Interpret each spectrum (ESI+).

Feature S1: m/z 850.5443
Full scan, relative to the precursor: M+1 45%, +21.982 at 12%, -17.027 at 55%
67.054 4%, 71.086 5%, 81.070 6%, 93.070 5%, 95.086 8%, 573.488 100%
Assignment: [M+NH4]+ of PI 34:3, C43H77O13P (rule-based lipid annotation). Elutes at 5.8 min. CE 30.
Assigned peaks: m/z 67.054 C5H7+; m/z 71.086 C5H11+; m/z 81.070 C6H9+; m/z 93.070 C7H9+; m/z 95.086 C7H11+; m/z 573.488 C37H65O4+

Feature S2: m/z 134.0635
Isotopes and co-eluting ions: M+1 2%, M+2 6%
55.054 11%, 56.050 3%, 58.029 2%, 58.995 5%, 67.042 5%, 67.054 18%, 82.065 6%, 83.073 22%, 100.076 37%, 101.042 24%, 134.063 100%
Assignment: The ion is C5H12NOS+. Elutes at 5.9 min. CE 30.
Assigned peaks: m/z 55.054 C4H7+ (loss of CH5NOS); m/z 56.050 C3H6N+ (loss of C2H6OS); m/z 58.029 C2H4NO+ (loss of C3H8S); m/z 58.995 C2H3S+ (loss of C3H9NO); m/z 67.054 C5H7+ (loss of H5NOS); m/z 82.065 C5H8N+ (loss of H4OS); m/z 100.076 C5H10NO+ (loss of H2S); m/z 134.063 C5H12NOS+ (precursor)

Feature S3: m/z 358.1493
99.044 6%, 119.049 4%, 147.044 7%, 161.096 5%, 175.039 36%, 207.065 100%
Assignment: Likely formula C16H20O8 ([M+NH4]+, ion C16H24NO8+). Elutes at 5.9 min. CE 30.
Assigned peaks: m/z 99.044 C5H7O2+; m/z 119.049 C8H7O+; m/z 147.044 C9H7O2+; m/z 161.096 C11H13O+; m/z 175.039 C10H7O3+; m/z 207.065 C11H11O4+

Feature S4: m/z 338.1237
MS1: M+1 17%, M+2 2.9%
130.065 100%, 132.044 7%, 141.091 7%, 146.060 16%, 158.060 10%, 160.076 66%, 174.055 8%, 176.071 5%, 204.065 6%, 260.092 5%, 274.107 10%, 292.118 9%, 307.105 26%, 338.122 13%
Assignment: The ion is C16H20NO7+. Class: Indoles and derivatives. Elutes at 5.8 min. CE 30.
Assigned peaks: m/z 130.065 C9H8N+; m/z 132.044 C8H6NO+; m/z 141.091 C8H13O2+; m/z 146.060 C9H8NO+; m/z 158.060 C10H8NO+; m/z 160.076 C10H10NO+; m/z 174.055 C10H8NO2+; m/z 176.071 C10H10NO2+; m/z 204.065 C11H10NO3+; m/z 260.092 C14H14NO4+ (loss of C2H6O3); m/z 274.107 C15H16NO4+ (loss of CH2O2 + H2O); m/z 292.118 C15H18NO5+ (loss of CH2O2); m/z 307.105 C15H17NO6+•; m/z 338.122 C16H20NO7+ (precursor)

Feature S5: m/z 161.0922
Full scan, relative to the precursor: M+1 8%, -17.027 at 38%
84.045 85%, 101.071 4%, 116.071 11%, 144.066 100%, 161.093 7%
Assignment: The ion is C6H13N2O3+. Class: Carboxylic acids and derivatives. Elutes at 5.8 min. CE 30.
Assigned peaks: m/z 84.045 C4H6NO+ (loss of C2H7NO2); m/z 101.071 C4H9N2O+ (loss of C2H4O2); m/z 116.071 C5H10NO2+ (loss of CH3NO); m/z 144.066 C6H10NO3+ (loss of NH3); m/z 161.093 C6H13N2O3+ (precursor)

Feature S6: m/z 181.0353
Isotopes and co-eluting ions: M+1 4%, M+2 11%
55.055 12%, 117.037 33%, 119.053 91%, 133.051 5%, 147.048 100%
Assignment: The ion is C6H13O2S2+. Elutes at 5.8 min. CE 30.
Assigned peaks: m/z 55.055 C4H7+; m/z 117.037 C5H9OS+ (loss of CH4OS); m/z 119.053 C5H11OS+ (loss of CH2OS); m/z 147.048 C6H11O2S+ (loss of H2S)

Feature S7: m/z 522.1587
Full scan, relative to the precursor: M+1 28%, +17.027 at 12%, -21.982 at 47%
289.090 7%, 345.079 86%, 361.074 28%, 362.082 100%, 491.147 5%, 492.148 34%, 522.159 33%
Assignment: Likely formula C22H29NO12 ([M+Na]+, ion C22H29NNaO12+). Elutes at 5.9 min. CE 30.
Chance of each structure for C22H29NO12 [M+Na]+: COn1cc(CC2(O)C(=O)OC(C(CO)OC3OC(CO)C(O)C(O)C3O)C2O)c2ccccc21: 0.44; COn1cc(CC2(O)C(=O)OC(C(O)COC3OC(CO)C(O)C(O)C3O)C2O)c2ccccc21 (in silico): 0.04; something else: 0.52
Assigned peaks: m/z 289.090 C10H18NaO8+; m/z 345.079 C12H18NaO10+; m/z 361.074 C12H18NaO11+; m/z 492.148 C21H27NNaO11+ (loss of CH2O); m/z 522.159 C22H29NNaO12+ (precursor)

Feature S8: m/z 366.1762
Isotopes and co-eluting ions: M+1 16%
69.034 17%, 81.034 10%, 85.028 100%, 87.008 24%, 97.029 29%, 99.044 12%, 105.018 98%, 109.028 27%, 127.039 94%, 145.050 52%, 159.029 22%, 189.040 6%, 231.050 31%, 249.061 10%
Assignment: Likely formula C15H24O9 ([M+NH4]+, ion C15H28NO9+). Elutes at 5.8 min. CE 30.
Chance of each structure for C15H24O9 [M+NH4]+: CCC=CCCOC1OC(COC(=O)CC(=O)O)C(O)C(O)C1O: 0.43; something else: 0.57
Assigned peaks: m/z 69.034 C4H5O+; m/z 81.034 C5H5O+; m/z 85.028 C4H5O2+; m/z 87.008 C3H3O3+; m/z 97.029 C5H5O2+; m/z 99.044 C5H7O2+; m/z 105.018 C3H5O4+; m/z 109.028 C6H5O2+; m/z 127.039 C6H7O3+; m/z 145.050 C6H9O4+; m/z 159.029 C6H7O5+; m/z 189.040 C7H9O6+; m/z 249.061 C9H13O8+

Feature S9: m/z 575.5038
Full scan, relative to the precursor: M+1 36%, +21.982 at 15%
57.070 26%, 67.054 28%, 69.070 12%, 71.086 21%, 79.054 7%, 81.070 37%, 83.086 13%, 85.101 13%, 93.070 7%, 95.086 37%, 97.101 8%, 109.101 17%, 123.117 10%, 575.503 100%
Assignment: Likely formula C37H68O5 ([M+H-H2O]+, ion C37H67O4+). Class: Glycerolipids. Elutes at 5.8 min. CE 30.
Assigned peaks: m/z 57.070 C4H9+; m/z 67.054 C5H7+; m/z 69.070 C5H9+; m/z 71.086 C5H11+; m/z 79.054 C6H7+; m/z 81.070 C6H9+; m/z 83.086 C6H11+; m/z 85.101 C6H13+; m/z 93.070 C7H9+; m/z 95.086 C7H11+; m/z 97.101 C7H13+; m/z 109.101 C8H13+; m/z 123.117 C9H15+; m/z 575.503 C37H67O4+ (precursor)

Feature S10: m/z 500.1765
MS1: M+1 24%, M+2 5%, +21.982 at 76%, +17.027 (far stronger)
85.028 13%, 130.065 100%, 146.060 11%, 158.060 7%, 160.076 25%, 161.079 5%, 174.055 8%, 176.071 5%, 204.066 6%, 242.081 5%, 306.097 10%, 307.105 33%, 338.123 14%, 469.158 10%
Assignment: The ion is C22H30NO12+. Elutes at 5.8 min. CE 30.
Assigned peaks: m/z 85.028 C4H5O2+; m/z 130.065 C9H8N+; m/z 146.060 C9H8NO+; m/z 158.060 C10H8NO+; m/z 160.076 C10H10NO+; m/z 174.055 C10H8NO2+; m/z 176.071 C10H10NO2+; m/z 204.066 C11H10NO3+; m/z 242.081 C14H12NO3+; m/z 306.097 C15H16NO6+; m/z 307.105 C15H17NO6+•; m/z 338.123 C16H20NO7+

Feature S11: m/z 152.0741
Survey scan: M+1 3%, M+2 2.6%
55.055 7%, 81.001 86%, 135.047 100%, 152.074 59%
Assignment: The ion is C5H14NO2S+. Class: Sulfonyls. Elutes at 5.8 min. CE 30.
Assigned peaks: m/z 55.055 C4H7+ (loss of CH7NO2S); m/z 81.001 CH5O2S+ (loss of C4H9N); m/z 135.047 C5H11O2S+ (loss of NH3); m/z 152.074 C5H14NO2S+ (precursor)

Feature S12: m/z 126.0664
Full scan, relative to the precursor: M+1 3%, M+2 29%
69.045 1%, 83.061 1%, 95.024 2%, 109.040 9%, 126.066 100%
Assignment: Likely formula C5H7N3O ([M+H]+, ion C5H8N3O+). Class: Diazines. Elutes at 5.9 min. CE 30.
Chance of each structure for C5H7N3O [M+H]+: 3-Methylcytosine, Cn1c(N)ccnc1=O: 0.30; 2-methoxypyrimidin-4-amine, COc1nccc(N)n1: 0.04; something else: 0.66
Assigned peaks: m/z 69.045 C3H5N2+ (loss of C2H3NO); m/z 83.061 C4H7N2+ (loss of HNCO); m/z 95.024 C4H3N2O+ (loss of CH5N); m/z 109.040 C5H5N2O+ (loss of NH3); m/z 126.066 C5H8N3O+ (precursor)

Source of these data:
Source: Arabidopsis thaliana
Mass spectrometer: Thermo Q Exactive HF hybrid Orbitrap
Sample: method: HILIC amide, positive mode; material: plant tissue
Data set: Arabidopsis Nit1 knockout metabolomics
Repository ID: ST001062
